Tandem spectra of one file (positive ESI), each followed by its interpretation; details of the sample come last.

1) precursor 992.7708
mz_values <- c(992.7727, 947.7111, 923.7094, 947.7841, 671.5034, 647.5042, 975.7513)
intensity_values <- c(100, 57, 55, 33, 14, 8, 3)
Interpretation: [M+NH4]+ of TG 62:14, C65H98O6 (rule-based lipid annotation). Only the total of carbons and double bonds is known. Retention 593 s.
Annotated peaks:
992.7727 C65H102NO6+ (precursor)
975.7513 C65H99O6+ loss of NH3
947.7111 C63H95O6+ loss of C2H7N
923.7094 C61H95O6+ loss of C4H7N
671.5034 C45H67O4+
647.5042 C43H67O4+

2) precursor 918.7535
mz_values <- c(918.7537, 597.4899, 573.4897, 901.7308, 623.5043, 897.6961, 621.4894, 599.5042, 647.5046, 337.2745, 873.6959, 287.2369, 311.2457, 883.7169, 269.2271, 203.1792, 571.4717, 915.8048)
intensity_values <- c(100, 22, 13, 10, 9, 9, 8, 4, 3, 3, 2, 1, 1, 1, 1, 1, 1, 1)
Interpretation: Lipid: TG 56:9 (C59H96O6, [M+NH4]+). Retention 593 s.
Annotated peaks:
918.7537 C59H100NO6+ (precursor)
901.7308 C59H97O6+ loss of NH3
883.7169 C59H95O5+ loss of H2O + NH3
873.6959 C57H93O6+ loss of C2H7N
647.5046 C43H67O4+
623.5043 C41H67O4+
621.4894 C41H65O4+
599.5042 C39H67O4+
597.4899 C39H65O4+
573.4897 C37H65O4+
571.4717 C37H63O4+
337.2745 C21H37O3+
287.2369 C20H31O+
269.2271 C20H29+
203.1792 C15H23+

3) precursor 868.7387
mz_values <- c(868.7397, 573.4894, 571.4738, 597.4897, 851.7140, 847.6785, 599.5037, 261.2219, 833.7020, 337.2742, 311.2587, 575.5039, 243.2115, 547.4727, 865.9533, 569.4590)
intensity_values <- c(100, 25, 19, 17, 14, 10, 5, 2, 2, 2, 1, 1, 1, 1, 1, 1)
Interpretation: Lipid: TG 52:6 (C55H94O6, [M+NH4]+). Retention 592 s.
Annotated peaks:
868.7397 C55H98NO6+ (precursor)
851.7140 C55H95O6+ loss of NH3
833.7020 C55H93O5+ loss of H2O + NH3
599.5037 C39H67O4+
597.4897 C39H65O4+
575.5039 C37H67O4+
573.4894 C37H65O4+
571.4738 C37H63O4+
337.2742 C21H37O3+
311.2587 C19H35O3+
261.2219 C18H29O+
243.2115 C18H27+

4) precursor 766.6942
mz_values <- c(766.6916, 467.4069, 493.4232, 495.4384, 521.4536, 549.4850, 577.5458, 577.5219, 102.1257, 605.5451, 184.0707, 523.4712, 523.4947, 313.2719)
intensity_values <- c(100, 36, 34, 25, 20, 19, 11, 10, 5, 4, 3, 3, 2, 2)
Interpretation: Ion formula C47H92NO6+; adduct and structure open. Retention 594 s.
Annotated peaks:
766.6916 C47H92NO6+ (precursor)
577.5219 C37H69O4+
549.4850 C35H65O4+
523.4712 C33H63O4+
521.4536 C33H61O4+
495.4384 C31H59O4+
493.4232 C31H57O4+
467.4069 C29H55O4+
313.2719 C19H37O3+

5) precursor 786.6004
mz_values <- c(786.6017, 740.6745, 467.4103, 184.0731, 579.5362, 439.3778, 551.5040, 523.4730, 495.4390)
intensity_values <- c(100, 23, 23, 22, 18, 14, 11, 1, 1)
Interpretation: Level 3: PC 36:2 | C44H84NO8P | [M+H]+. Retention 590 s.
Annotated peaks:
786.6017 C44H85NO8P+ (precursor)
579.5362 C37H71O4+
551.5040 C35H67O4+
467.4103 C29H55O4+
439.3778 C27H51O4+
184.0731 C5H15NO4P+

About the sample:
Sample origin: Mus musculus
Treatment: maternal Western diet plus BPA
Material: plasma
Time: 10 months
Dataset: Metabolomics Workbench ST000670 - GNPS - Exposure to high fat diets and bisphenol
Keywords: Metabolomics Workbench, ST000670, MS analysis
